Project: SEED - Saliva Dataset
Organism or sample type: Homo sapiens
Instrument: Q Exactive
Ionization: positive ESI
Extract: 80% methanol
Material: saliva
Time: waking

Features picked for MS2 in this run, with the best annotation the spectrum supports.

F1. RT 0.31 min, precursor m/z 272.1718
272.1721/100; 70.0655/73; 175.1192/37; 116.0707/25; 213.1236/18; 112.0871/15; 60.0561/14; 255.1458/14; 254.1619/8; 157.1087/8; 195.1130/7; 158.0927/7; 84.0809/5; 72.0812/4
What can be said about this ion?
C11H22N5O3+; most likely C11H21N5O3 as [M+H]+. No structure assigned.
Chance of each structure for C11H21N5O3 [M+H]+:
40% NC(N)=NCCCC(N)C(=O)N1CCCC1C(=O)O
7% Prolylarginine, N=C(N)NCCCC(NC(=O)C1CCCN1)C(=O)O
53% not listed
Peaks:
70.0655 = C4H8N+
72.0812 = C4H10N+
84.0809 = C5H10N+
112.0871 = C5H10N3+
116.0707 = C5H10NO2+
157.1087 = C6H13N4O+
158.0927 = C6H12N3O2+
175.1192 = C6H15N4O2+ (C5H7NO lost)
195.1130 = C10H15N2O2+ (CH7N3O lost)
213.1236 = C10H17N2O3+ (CH5N3 lost)
254.1619 = C11H20N5O2+ (H2O lost)
255.1458 = C11H19N4O3+ (NH3 lost)
272.1721 = precursor

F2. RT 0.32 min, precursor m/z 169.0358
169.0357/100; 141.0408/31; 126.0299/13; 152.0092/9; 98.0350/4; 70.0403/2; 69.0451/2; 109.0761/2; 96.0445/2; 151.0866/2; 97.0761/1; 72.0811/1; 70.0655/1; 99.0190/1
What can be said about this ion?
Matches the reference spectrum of Uric acid. Formula C5H4N4O3, ion [M+H]+, structure [nH]1c(=O)[nH]c2[nH]c(=O)[nH]c2c1=O. Class: Organoheterocyclic compounds > Imidazopyrimidines.
Peaks:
98.0350 = C3H4N3O+ (C2HNO2 lost)
99.0190 = C3H3N2O2+ (C2H2N2O lost)
126.0299 = C4H4N3O2+ (HNCO lost)
141.0408 = C4H5N4O2+ (CO lost)
169.0357 = precursor

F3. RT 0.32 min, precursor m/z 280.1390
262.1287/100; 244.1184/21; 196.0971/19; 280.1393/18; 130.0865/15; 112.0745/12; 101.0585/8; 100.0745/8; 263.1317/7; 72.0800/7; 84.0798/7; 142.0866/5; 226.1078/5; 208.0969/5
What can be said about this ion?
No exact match. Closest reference: a known compound, CC(CO)NC(C=O)C(O)C(O)C(O)CO ([M+H]+ 238.1285), shifted by +42.0106 (+C2H2O). So [M+H]+ of C11H21NO7. The link is tentative.
Peaks:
130.0865 = C6H12NO2+
142.0866 = C7H12NO2+
196.0971 = C10H14NO3+ (CH8O4 lost)
208.0969 = C11H14NO3+ (H8O4 lost)
226.1078 = C11H16NO4+ (3 H2O lost)
244.1184 = C11H18NO5+ (2 H2O lost)
262.1287 = C11H20NO6+ (H2O lost)
280.1393 = precursor

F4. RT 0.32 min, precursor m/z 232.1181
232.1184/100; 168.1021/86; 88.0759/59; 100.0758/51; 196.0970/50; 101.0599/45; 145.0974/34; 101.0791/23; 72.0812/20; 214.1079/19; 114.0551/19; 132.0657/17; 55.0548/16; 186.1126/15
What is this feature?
Ion formula C10H18NO5+; adduct and structure open.
Peaks:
55.0548 = C4H7+
72.0812 = C4H10N+
88.0759 = C4H10NO+
100.0758 = C5H10NO+
101.0599 = C5H9O2+
114.0551 = C5H8NO2+
132.0657 = C5H10NO3+
168.1021 = C9H14NO2+ (CH2O2 + H2O lost)
186.1126 = C9H16NO3+ (CH2O2 lost)
196.0970 = C10H14NO3+ (2 H2O lost)
214.1079 = C10H16NO4+ (H2O lost)
232.1184 = precursor

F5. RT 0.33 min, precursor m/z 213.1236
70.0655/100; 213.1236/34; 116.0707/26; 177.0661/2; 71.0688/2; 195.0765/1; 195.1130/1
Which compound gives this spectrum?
Ion formula C10H17N2O3+; adduct and structure open. Likely class: Carboxylic acids and derivatives.
Peaks:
70.0655 = C4H8N+
116.0707 = C5H10NO2+ (C5H7NO lost)
213.1236 = precursor

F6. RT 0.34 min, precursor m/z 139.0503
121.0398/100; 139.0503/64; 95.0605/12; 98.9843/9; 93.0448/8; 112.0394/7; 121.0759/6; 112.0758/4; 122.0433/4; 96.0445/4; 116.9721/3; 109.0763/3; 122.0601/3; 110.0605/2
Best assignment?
Level 3: C6H6N2O2 | [M+H]+ | Urocanic acid or isomer | O=C(O)C=Cc1c[nH]cn1. Class: Azoles.
Peaks:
93.0448 = C5H5N2+ (CH2O2 lost)
95.0605 = C5H7N2+ (CO2 lost)
121.0398 = C6H5N2O+ (H2O lost)
139.0503 = precursor

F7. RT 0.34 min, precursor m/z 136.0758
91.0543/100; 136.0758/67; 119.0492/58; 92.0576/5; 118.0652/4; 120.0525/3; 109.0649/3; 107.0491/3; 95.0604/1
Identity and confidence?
Ion formula C8H10NO+; adduct and structure open. May be an in-source fragment.
Peaks:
91.0543 = C7H7+ (CH3NO lost)
118.0652 = C8H8N+ (H2O lost)
119.0492 = C8H7O+ (NH3 lost)
136.0758 = precursor

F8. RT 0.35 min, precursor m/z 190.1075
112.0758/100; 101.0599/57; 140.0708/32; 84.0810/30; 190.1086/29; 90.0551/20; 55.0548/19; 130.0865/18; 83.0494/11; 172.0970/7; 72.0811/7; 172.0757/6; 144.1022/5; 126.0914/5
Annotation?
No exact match. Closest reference: a known compound, CC(NCCCC(=O)O)C(=O)O ([M+H]+ 176.0917), shifted by +14.0157 (+CH2). Formula C8H15NO4, [M+H]+. Treat the relationship as a lead only.
Peaks:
83.0494 = C5H7O+
84.0810 = C5H10N+
90.0551 = C3H8NO2+
101.0599 = C5H9O2+ (C3H7NO2 lost)
112.0758 = C6H10NO+ (C2H6O3 lost)
126.0914 = C7H12NO+ (CH2O2 + H2O lost)
130.0865 = C6H12NO2+ (C2H4O2 lost)
140.0708 = C7H10NO2+ (CH6O2 lost)
144.1022 = C7H14NO2+ (CH2O2 lost)
172.0970 = C8H14NO3+ (H2O lost)
190.1086 = precursor

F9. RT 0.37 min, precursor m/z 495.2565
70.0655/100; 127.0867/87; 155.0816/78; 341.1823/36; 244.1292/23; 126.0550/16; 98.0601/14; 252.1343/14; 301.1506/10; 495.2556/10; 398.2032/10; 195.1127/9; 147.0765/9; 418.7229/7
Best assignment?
C22H35N6O7+; most likely C22H34N6O7 as [M+H]+. No structure assigned. Likely class: Polypeptides.
Chance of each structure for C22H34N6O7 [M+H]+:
23% NCC(=O)N1CCCC1C(=O)N1CCCC1C(=O)N1CCCC1C(=O)NC(CCC(N)=O)C(=O)O (in silico)
77% not listed
Peaks:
70.0655 = C4H8N+
98.0601 = C5H8NO+
126.0550 = C6H8NO2+
127.0867 = C6H11N2O+
147.0765 = C5H11N2O3+
155.0816 = C7H11N2O2+
195.1127 = C10H15N2O2+
244.1292 = C10H18N3O4+
252.1343 = C12H18N3O3+
301.1506 = C12H21N4O5+
341.1823 = C15H25N4O5+
398.2032 = C17H28N5O6+ (C5H7NO lost)
495.2556 = precursor

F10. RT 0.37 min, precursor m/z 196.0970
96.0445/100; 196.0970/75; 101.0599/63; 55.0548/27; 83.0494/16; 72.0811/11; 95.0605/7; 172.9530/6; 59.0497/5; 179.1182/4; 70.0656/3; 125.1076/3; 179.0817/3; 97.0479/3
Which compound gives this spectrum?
Ion formula C10H14NO3+; adduct and structure open.
Peaks:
55.0548 = C4H7+
59.0497 = C3H7O+
72.0811 = C4H10N+
83.0494 = C5H7O+
96.0445 = C5H6NO+
101.0599 = C5H9O2+ (C5H5NO lost)
196.0970 = precursor

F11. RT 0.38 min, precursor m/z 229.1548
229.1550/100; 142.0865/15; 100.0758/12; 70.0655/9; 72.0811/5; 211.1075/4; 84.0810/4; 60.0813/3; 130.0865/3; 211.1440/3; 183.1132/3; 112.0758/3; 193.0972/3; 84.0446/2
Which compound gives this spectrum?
Ion formula C11H21N2O3+; adduct and structure open. May be an in-source fragment.
Peaks:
60.0813 = C3H10N+
70.0655 = C4H8N+
72.0811 = C4H10N+
84.0446 = C4H6NO+
84.0810 = C5H10N+
100.0758 = C5H10NO+
112.0758 = C6H10NO+
130.0865 = C6H12NO2+ (C5H9NO lost)
142.0865 = C7H12NO2+ (C4H9NO lost)
183.1132 = C9H15N2O2+ (C2H6O lost)
211.1440 = C11H19N2O2+ (H2O lost)
229.1550 = precursor

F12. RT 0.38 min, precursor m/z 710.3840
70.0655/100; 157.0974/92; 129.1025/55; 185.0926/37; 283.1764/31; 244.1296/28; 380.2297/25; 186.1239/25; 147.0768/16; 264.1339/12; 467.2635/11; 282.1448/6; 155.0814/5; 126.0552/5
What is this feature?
C31H52N9O10+; most likely C31H51N9O10 as [M+H]+. No structure assigned. Likely class: Polypeptides.
Chance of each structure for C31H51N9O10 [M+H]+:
13% NCCCCC(NC(=O)CNC(=O)C1CCCN1C(=O)C1CCCN1C(=O)C(N)CO)C(=O)N1CCCC1C(=O)NC(CCC(N)=O)C(=O)O (in silico)
87% not listed
Peaks:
70.0655 = C4H8N+
126.0552 = C6H8NO2+
129.1025 = C6H13N2O+
147.0768 = C5H11N2O3+
155.0814 = C7H11N2O2+
157.0974 = C7H13N2O2+
185.0926 = C8H13N2O3+
186.1239 = C8H16N3O2+
264.1339 = C13H18N3O3+
282.1448 = C13H20N3O4+

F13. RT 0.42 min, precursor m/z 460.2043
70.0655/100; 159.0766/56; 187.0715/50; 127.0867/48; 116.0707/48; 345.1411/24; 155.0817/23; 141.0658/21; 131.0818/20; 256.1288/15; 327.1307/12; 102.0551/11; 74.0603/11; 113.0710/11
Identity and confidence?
C18H30N5O9+; most likely C18H29N5O9 as [M+H]+. No structure assigned. Likely class: Polypeptides.
Chance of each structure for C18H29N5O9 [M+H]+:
12% CC(O)C(NC(=O)CNC(=O)C(CCC(=O)O)NC(=O)CN)C(=O)N1CCCC1C(=O)O (in silico)
88% not listed
Peaks:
70.0655 = C4H8N+
74.0603 = C3H8NO+
102.0551 = C4H8NO2+
113.0710 = C5H9N2O+
116.0707 = C5H10NO2+
127.0867 = C6H11N2O+
131.0818 = C5H11N2O2+
141.0658 = C6H9N2O2+
155.0817 = C7H11N2O2+
159.0766 = C6H11N2O3+
187.0715 = C7H11N2O4+
256.1288 = C11H18N3O4+
327.1307 = C13H19N4O6+
345.1411 = C13H21N4O7+

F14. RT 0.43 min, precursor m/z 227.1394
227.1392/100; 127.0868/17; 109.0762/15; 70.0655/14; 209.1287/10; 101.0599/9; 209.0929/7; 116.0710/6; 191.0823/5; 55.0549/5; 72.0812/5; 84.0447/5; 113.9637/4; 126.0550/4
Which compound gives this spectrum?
Ion formula C11H19N2O3+; adduct and structure open.
Peaks:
55.0549 = C4H7+
70.0655 = C4H8N+
72.0812 = C4H10N+
84.0447 = C4H6NO+
101.0599 = C5H9O2+
109.0762 = C6H9N2+
116.0710 = C5H10NO2+
126.0550 = C6H8NO2+
127.0868 = C6H11N2O+
209.1287 = C11H17N2O2+ (H2O lost)
227.1392 = precursor

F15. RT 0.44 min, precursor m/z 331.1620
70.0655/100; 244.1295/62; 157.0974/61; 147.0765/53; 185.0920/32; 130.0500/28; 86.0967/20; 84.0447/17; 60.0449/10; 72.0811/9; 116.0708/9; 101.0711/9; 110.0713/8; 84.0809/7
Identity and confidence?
C13H23N4O6+; most likely C13H22N4O6 as [M+H]+. No structure assigned.
Chance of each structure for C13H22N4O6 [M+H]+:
49% Ser-Pro-Gln, NC(=O)CCC(NC(=O)C1CCCN1C(=O)C(N)CO)C(=O)O
51% not listed
Peaks:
60.0449 = C2H6NO+
70.0655 = C4H8N+
72.0811 = C4H10N+
84.0447 = C4H6NO+
84.0809 = C5H10N+
86.0967 = C5H12N+
101.0711 = C4H9N2O+
110.0713 = C5H8N3+
116.0708 = C5H10NO2+
130.0500 = C5H8NO3+
147.0765 = C5H11N2O3+
157.0974 = C7H13N2O2+
185.0920 = C8H13N2O3+
244.1295 = C10H18N3O4+ (C3H5NO2 lost)

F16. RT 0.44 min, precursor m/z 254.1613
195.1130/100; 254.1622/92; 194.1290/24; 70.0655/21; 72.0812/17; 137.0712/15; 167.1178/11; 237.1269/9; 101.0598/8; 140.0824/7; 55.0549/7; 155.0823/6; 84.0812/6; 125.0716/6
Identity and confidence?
C11H20N5O2+; most likely C11H19N5O2 as [M+H]+. No structure assigned. Likely class: Carboxylic acids and derivatives.
Chance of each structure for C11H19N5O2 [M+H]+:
49% Verpacamide A, NC(N)=NCCCC1NC(=O)C2CCCN2C1=O
51% not listed
Peaks:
55.0549 = C4H7+
70.0655 = C4H8N+
72.0812 = C4H10N+
84.0812 = C5H10N+
101.0598 = C5H9O2+
125.0716 = C6H9N2O+
137.0712 = C7H9N2O+
140.0824 = C6H10N3O+
155.0823 = C7H11N2O2+ (C4H9N3 lost)
167.1178 = C9H15N2O+ (C2H5N3O lost)
194.1290 = C10H16N3O+ (CH4N2O lost)
195.1130 = C10H15N2O2+ (CH5N3 lost)
254.1622 = precursor

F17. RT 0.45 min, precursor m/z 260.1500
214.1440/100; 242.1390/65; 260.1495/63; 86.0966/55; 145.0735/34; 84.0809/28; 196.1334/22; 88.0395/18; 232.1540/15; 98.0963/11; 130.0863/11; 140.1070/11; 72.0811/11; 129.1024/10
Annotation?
Ion formula C12H22NO5+; adduct and structure open. Likely class: Carboxylic acids and derivatives.
Peaks:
72.0811 = C4H10N+
84.0809 = C5H10N+
86.0966 = C5H12N+
88.0395 = C3H6NO2+
98.0963 = C6H12N+
130.0863 = C6H12NO2+
140.1070 = C8H14NO+
196.1334 = C11H18NO2+ (CH2O2 + H2O lost)
214.1440 = C11H20NO3+ (CH2O2 lost)
232.1540 = C11H22NO4+ (CO lost)
242.1390 = C12H20NO4+ (H2O lost)
260.1495 = precursor

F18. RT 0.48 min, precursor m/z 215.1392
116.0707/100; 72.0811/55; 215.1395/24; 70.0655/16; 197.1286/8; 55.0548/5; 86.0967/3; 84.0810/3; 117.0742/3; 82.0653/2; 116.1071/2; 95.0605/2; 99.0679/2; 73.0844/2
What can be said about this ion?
Level 2: Valylproline | C10H18N2O3 | [M+H]+ | CC(C)C(N)C(=O)N1CCCC1C(=O)O. Compound class: Organic acids and derivatives > Carboxylic acids and derivatives.
Peaks:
55.0548 = C4H7+
70.0655 = C4H8N+ pyrrolinium (proline/pyrrolidine immonium)
72.0811 = C4H10N+ valine immonium
84.0810 = C5H10N+
86.0967 = C5H12N+
116.0707 = C5H10NO2+ (C5H9NO lost)
215.1395 = precursor

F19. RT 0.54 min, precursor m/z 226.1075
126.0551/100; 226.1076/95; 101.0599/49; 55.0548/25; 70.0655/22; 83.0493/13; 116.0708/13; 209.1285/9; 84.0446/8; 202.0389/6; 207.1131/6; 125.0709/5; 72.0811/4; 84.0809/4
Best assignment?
C11H16NO4+; most likely C11H15NO4 as [M+H]+. No structure assigned.
Chance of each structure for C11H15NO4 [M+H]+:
9% 5-(3-hydroxy-2-methyl-4-oxo-1-pyridinyl)pentanoic acid, Cc1c(O)c(=O)ccn1CCCCC(=O)O
5% Cc1cc(O)cc(=O)n1CCCCC(=O)O (in silico)
86% not listed
Peaks:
55.0548 = C4H7+
70.0655 = C4H8N+
72.0811 = C4H10N+
83.0493 = C5H7O+
84.0446 = C4H6NO+
101.0599 = C5H9O2+
116.0708 = C5H10NO2+
126.0551 = C6H8NO2+
226.1076 = precursor

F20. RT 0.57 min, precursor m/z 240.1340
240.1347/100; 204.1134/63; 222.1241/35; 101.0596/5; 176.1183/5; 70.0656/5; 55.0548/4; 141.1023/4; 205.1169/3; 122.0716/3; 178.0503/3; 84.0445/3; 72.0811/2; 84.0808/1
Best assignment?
C11H18N3O3+; most likely C11H17N3O3 as [M+H]+. No structure assigned.
Peaks:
55.0548 = C4H7+
70.0656 = C4H8N+
84.0445 = C4H6NO+
101.0596 = C5H9O2+
122.0716 = C6H8N3+
141.1023 = C7H13N2O+ (C4H5NO2 lost)
176.1183 = C10H14N3+ (CH2O2 + H2O lost)
204.1134 = C11H14N3O+ (2 H2O lost)
222.1241 = C11H16N3O2+ (H2O lost)
240.1347 = precursor

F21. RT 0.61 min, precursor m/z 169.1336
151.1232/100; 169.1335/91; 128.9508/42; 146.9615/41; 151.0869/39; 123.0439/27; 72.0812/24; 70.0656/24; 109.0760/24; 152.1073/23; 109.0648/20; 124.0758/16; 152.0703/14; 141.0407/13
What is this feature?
Ion formula C9H17N2O+; adduct and structure open.
Peaks:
70.0656 = C4H8N+ (C5H9NO lost)
72.0812 = C4H10N+ (C5H7NO lost)
109.0648 = C7H9O+ (C2H8N2 lost)
109.0760 = C6H9N2+ (C3H8O lost)
124.0758 = C7H10NO+ (C2H7N lost)
151.1232 = C9H15N2+ (H2O lost)
152.1073 = C9H14NO+ (NH3 lost)
169.1335 = precursor

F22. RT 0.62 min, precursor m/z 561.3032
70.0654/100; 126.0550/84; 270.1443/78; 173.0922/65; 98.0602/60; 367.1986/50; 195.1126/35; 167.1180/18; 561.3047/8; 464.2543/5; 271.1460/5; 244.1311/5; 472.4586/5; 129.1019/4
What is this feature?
C27H41N6O7+; most likely C27H40N6O7 as [M+H]+. No structure assigned. Likely class: Polypeptides.
Chance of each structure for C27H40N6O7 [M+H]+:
20% O=C(O)CNC(=O)C1CCCN1C(=O)C1CCCN1C(=O)C1CCCN1C(=O)C1CCCN1C(=O)C1CCCN1 (in silico)
3% O=C(O)C1CCCN1C(=O)CNC(=O)C1CCCN1C(=O)C1CCCN1C(=O)C1CCCN1C(=O)C1CCCN1 (in silico)
77% not listed
Peaks:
70.0654 = C4H8N+
98.0602 = C5H8NO+
126.0550 = C6H8NO2+
129.1019 = C6H13N2O+
167.1180 = C9H15N2O+
173.0922 = C7H13N2O3+
195.1126 = C10H15N2O2+
270.1443 = C12H20N3O4+
367.1986 = C17H27N4O5+
561.3047 = precursor

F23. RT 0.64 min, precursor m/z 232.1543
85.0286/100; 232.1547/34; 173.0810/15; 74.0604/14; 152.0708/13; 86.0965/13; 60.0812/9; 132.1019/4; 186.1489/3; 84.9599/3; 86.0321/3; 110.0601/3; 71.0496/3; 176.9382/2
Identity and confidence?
Fragments are those of a acylcarnitine. Mass fits CAR 4:0, C11H21NO4, as [M+H]+.
Peaks:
60.0812 = C3H10N+
74.0604 = C3H8NO+
85.0286 = C4H5O2+
86.0965 = C5H12N+
132.1019 = C6H14NO2+
152.0708 = C8H10NO2+ (C3H12O2 lost)
173.0810 = C8H13O4+ (C3H9N lost)
232.1547 = precursor

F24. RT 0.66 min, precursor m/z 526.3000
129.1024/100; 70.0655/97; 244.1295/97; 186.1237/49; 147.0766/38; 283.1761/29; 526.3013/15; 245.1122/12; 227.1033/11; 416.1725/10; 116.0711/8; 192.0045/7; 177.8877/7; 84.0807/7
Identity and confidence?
C23H40N7O7+; most likely C23H39N7O7 as [M+H]+. No structure assigned. Likely class: Polypeptides.
Chance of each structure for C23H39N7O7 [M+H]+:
17% NCCCCC(NC(=O)CNC(=O)C1CCCN1)C(=O)N1CCCC1C(=O)NC(CCC(N)=O)C(=O)O (in silico)
3% NCCCCC(NC(=O)C1CCCN1C(=O)CN)C(=O)N1CCCC1C(=O)NC(CCC(N)=O)C(=O)O (in silico)
80% not listed
Peaks:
70.0655 = C4H8N+
84.0807 = C5H10N+
116.0711 = C5H10NO2+
129.1024 = C6H13N2O+
147.0766 = C5H11N2O3+
186.1237 = C8H16N3O2+
244.1295 = C10H18N3O4+
526.3013 = precursor

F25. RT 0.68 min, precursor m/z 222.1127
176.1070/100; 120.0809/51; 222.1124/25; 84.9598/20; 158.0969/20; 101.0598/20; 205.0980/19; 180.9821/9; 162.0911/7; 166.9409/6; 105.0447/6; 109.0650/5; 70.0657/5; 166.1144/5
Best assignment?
C12H16NO3+; most likely C12H15NO3 as [M+H]+. No structure assigned. Likely class: Carboxylic acids and derivatives.
Peaks:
70.0657 = C4H8N+
101.0598 = C5H9O2+
109.0650 = C7H9O+
120.0809 = C8H10N+
158.0969 = C11H12N+ (CH2O2 + H2O lost)
162.0911 = C10H12NO+ (C2H4O2 lost)
176.1070 = C11H14NO+ (CH2O2 lost)
222.1124 = precursor

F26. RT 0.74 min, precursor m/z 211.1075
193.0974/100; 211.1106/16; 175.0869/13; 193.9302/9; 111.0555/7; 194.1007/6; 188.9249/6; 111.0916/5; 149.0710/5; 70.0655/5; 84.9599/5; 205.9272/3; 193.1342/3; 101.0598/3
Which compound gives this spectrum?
C10H15N2O3+; most likely C10H14N2O3 as [M+H]+. No structure assigned.
Peaks:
70.0655 = C4H8N+
111.0555 = C5H7N2O+
111.0916 = C6H11N2+
149.0710 = C8H9N2O+ (C2H6O2 lost)
175.0869 = C10H11N2O+ (2 H2O lost)
193.0974 = C10H13N2O2+ (H2O lost)

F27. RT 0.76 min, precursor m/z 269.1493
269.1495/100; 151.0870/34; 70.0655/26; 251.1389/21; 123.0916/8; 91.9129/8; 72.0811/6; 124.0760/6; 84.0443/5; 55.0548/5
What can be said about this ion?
Best ion formula, uncertain: C13H21N2O4+.
Chance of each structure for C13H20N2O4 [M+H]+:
9% CC1=C(NC(=O)CC(C)CO)N2CCCC2(O)C1=O (in silico)
4% Cladosin F, CC(C)=C1NC(=O)C(C(=N)CC(O)CC(C)O)=C1O
87% not listed
Peaks:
55.0548 = C4H7+
70.0655 = C4H8N+
72.0811 = C4H10N+
84.0443 = C4H6NO+
123.0916 = C7H11N2+
124.0760 = C7H10NO+
151.0870 = C8H11N2O+
251.1389 = C13H19N2O3+ (H2O lost)
269.1495 = precursor

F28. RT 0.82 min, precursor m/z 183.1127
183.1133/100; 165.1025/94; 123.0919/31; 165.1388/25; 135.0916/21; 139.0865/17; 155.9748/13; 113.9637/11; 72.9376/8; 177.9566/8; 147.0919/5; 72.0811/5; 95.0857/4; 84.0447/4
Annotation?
C9H15N2O2+; most likely C9H14N2O2 as [M+H]+. No structure assigned.
Peaks:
72.0811 = C4H10N+
84.0447 = C4H6NO+ (C5H9NO lost)
95.0857 = C7H11+ (C2H4N2O2 lost)
123.0919 = C7H11N2+ (C2H4O2 lost)
135.0916 = C8H11N2+ (CH4O2 lost)
139.0865 = C7H11N2O+ (C2H4O lost)
147.0919 = C9H11N2+ (2 H2O lost)
165.1025 = C9H13N2O+ (H2O lost)
183.1133 = precursor

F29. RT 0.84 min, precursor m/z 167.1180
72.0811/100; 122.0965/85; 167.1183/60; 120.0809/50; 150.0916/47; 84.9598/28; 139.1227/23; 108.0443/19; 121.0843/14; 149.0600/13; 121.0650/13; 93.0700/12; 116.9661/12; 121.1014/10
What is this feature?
Ion formula C9H15N2O+; adduct and structure open.
Chance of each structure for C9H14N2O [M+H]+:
12% NCCCCn1cccc1C=O (in silico)
4% NCCCCc1ccc(C=O)[nH]1 (in silico)
84% not listed
Peaks:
72.0811 = C4H10N+ (C5H5NO lost)
93.0700 = C7H9+ (C2H6N2O lost)
108.0443 = C6H6NO+ (C3H9N lost)
120.0809 = C8H10N+ (CH5NO lost)
121.0650 = C8H9O+ (CH6N2 lost)
122.0965 = C8H12N+ (CH3NO lost)
139.1227 = C8H15N2+ (CO lost)
150.0916 = C9H12NO+ (NH3 lost)
167.1183 = precursor

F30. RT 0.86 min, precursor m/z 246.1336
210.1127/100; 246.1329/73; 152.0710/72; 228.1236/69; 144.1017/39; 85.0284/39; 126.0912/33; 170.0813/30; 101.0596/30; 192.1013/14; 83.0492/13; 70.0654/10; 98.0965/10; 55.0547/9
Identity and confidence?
C11H20NO5+; most likely C11H19NO5 as [M+H]+. No structure assigned.
Peaks:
55.0547 = C4H7+
70.0654 = C4H8N+
83.0492 = C5H7O+
85.0284 = C4H5O2+
98.0965 = C6H12N+
101.0596 = C5H9O2+
126.0912 = C7H12NO+
144.1017 = C7H14NO2+
152.0710 = C8H10NO2+ (C3H10O3 lost)
170.0813 = C8H12NO3+ (C3H8O2 lost)
192.1013 = C11H14NO2+ (3 H2O lost)
210.1127 = C11H16NO3+ (2 H2O lost)
228.1236 = C11H18NO4+ (H2O lost)
246.1329 = precursor
